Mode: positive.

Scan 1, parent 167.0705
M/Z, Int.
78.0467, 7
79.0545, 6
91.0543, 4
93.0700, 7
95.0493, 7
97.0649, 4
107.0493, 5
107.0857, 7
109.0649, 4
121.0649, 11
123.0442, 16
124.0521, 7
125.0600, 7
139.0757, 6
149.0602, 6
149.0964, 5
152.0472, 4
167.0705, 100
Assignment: Composition C9H11O3+; not identified further. Estimated probability 1.00. Retention 438 s.
Annotated peaks: 78.0467: C6H6+•; 79.0545: C6H7+ (C3H4O3 lost); 91.0543: C7H7+ (C2H4O3 lost); 93.0700: C7H9+ (C2H2O3 lost); 95.0493: C6H7O+ (C3H4O2 lost); 97.0649: C6H9O+ (C3H2O2 lost); 107.0493: C7H7O+ (C2H4O2 lost); 109.0649: C7H9O+ (C2H2O2 lost); 121.0649: C8H9O+ (CH2O2 lost); 123.0442: C7H7O2+ (C2H4O lost); 124.0521: C7H8O2+•; 125.0600: C7H9O2+ (C2H2O lost); 139.0757: C8H11O2+ (CO lost); 149.0602: C9H9O2+ (H2O lost); 152.0472: C8H8O3+•; 167.0705: precursor

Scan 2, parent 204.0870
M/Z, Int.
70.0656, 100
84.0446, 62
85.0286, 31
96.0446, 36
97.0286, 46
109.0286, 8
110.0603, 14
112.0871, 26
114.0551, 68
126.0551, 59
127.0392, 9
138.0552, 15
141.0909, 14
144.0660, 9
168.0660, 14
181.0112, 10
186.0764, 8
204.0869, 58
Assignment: Composition C8H14NO5+; not identified further. Likely class: Organooxygen compounds. Estimated probability 1.00. Retention 439 s.
Annotated peaks: 70.0656: C4H8N+; 84.0446: C4H6NO+; 85.0286: C4H5O2+; 96.0446: C5H6NO+; 97.0286: C5H5O2+; 109.0286: C6H5O2+ (C2H9NO3 lost); 110.0603: C6H8NO+ (C2H6O4 lost); 114.0551: C5H8NO2+ (C3H6O3 lost); 126.0551: C6H8NO2+ (C2H6O3 lost); 127.0392: C6H7O3+ (C2H7NO2 lost); 138.0552: C7H8NO2+ (CH6O3 lost); 144.0660: C6H10NO3+ (C2H4O2 lost); 168.0660: C8H10NO3+ (2 H2O lost); 186.0764: C8H12NO4+ (H2O lost); 204.0869: precursor

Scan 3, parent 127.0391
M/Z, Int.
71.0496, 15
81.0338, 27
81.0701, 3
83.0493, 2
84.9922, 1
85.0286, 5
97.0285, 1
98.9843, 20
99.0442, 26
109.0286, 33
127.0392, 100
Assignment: Composition C6H7O3+; not identified further. Estimated probability 1.00. Retention 436 s.
Annotated peaks: 71.0496: C4H7O+ (C2O2 lost); 81.0338: C5H5O+ (CH2O2 lost); 83.0493: C5H7O+ (CO2 lost); 84.9922: C3HO3+ (C3H6 lost); 85.0286: C4H5O2+ (C2H2O lost); 97.0285: C5H5O2+ (CH2O lost); 99.0442: C5H7O2+ (CO lost); 109.0286: C6H5O2+ (H2O lost); 127.0392: precursor

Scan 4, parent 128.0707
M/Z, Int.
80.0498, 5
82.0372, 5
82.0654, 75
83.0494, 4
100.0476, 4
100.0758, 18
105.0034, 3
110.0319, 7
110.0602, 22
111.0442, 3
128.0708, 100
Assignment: Composition C6H10NO2+; not identified further. Estimated probability 1.00. Retention 440 s.
Annotated peaks: 80.0498: C5H6N+ (CH4O2 lost); 82.0654: C5H8N+ (CH2O2 lost); 83.0494: C5H7O+ (CH3NO lost); 100.0758: C5H10NO+ (CO lost); 110.0602: C6H8NO+ (H2O lost); 111.0442: C6H7O2+ (NH3 lost); 128.0708: precursor

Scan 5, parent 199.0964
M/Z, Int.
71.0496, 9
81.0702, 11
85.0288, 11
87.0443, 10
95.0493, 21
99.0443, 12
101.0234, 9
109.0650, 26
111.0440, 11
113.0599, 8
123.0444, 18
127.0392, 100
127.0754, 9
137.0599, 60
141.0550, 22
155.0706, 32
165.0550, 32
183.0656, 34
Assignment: Likely formula C10H14O4 ([M+H]+, ion C10H15O4+). Estimated probability 0.84. Retention 438 s.
Annotated peaks: 71.0496: C4H7O+; 81.0702: C6H9+; 85.0288: C4H5O2+; 87.0443: C4H7O2+; 95.0493: C6H7O+; 99.0443: C5H7O2+; 101.0234: C4H5O3+ (C6H10O lost); 109.0650: C7H9O+ (C3H6O3 lost); 111.0440: C6H7O2+ (C4H8O2 lost); 113.0599: C6H9O2+ (C4H6O2 lost); 123.0444: C7H7O2+ (C3H8O2 lost); 127.0392: C6H7O3+ (C4H8O lost); 127.0754: C7H11O2+ (C3H4O2 lost); 137.0599: C8H9O2+ (C2H6O2 lost); 141.0550: C7H9O3+ (C3H6O lost); 155.0706: C8H11O3+ (C2H4O lost); 165.0550: C9H9O3+ (CH6O lost); 183.0656: C9H11O4+ (CH4 lost)

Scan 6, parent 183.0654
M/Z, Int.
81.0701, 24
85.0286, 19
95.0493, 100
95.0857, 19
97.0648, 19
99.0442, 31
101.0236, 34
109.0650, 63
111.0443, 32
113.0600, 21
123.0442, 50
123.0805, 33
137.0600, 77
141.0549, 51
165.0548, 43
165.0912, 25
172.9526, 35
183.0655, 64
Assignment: Composition C9H11O4+; not identified further. Estimated probability 0.99. Retention 437 s.
Annotated peaks: 81.0701: C6H9+; 85.0286: C4H5O2+ (C5H6O2 lost); 95.0493: C6H7O+ (C3H4O3 lost); 95.0857: C7H11+ (C2O4 lost); 97.0648: C6H9O+ (C3H2O3 lost); 99.0442: C5H7O2+ (C4H4O2 lost); 101.0236: C4H5O3+ (C5H6O lost); 109.0650: C7H9O+ (C2H2O3 lost); 111.0443: C6H7O2+ (C3H4O2 lost); 113.0600: C6H9O2+ (C3H2O2 lost); 123.0442: C7H7O2+ (C2H4O2 lost); 137.0600: C8H9O2+ (CH2O2 lost); 141.0549: C7H9O3+ (C2H2O lost); 165.0548: C9H9O3+ (H2O lost); 183.0655: precursor

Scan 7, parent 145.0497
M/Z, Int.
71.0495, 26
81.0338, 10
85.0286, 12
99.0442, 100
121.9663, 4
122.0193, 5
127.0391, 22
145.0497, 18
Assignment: Composition C6H9O4+; not identified further. Estimated probability 1.00. Retention 435 s.
Annotated peaks: 71.0495: C4H7O+ (C2H2O3 lost); 81.0338: C5H5O+ (CH2O2 + H2O lost); 85.0286: C4H5O2+ (C2H4O2 lost); 99.0442: C5H7O2+ (CH2O2 lost); 127.0391: C6H7O3+ (H2O lost); 145.0497: precursor

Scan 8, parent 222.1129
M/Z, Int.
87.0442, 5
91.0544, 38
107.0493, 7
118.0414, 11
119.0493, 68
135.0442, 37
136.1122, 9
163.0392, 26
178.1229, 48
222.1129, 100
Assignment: Composition C12H16NO3+; not identified further. Estimated probability 1.00. Retention 436 s.
Annotated peaks: 87.0442: C4H7O2+; 91.0544: C7H7+; 107.0493: C7H7O+; 118.0414: C8H6O+•; 119.0493: C8H7O+; 135.0442: C8H7O2+ (C4H9NO lost); 136.1122: C9H14N+ (C3H2O3 lost); 163.0392: C9H7O3+ (C3H9N lost); 178.1229: C11H16NO+ (CO2 lost); 222.1129: precursor

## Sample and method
Organism or sample type: Solanum lycopersicum
MS platform: Q Exactive
Method: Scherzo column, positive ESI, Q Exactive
Extract: methanol-water (1:1)
Material: Placenta
Title: Tomato Endophyte Positive Mode
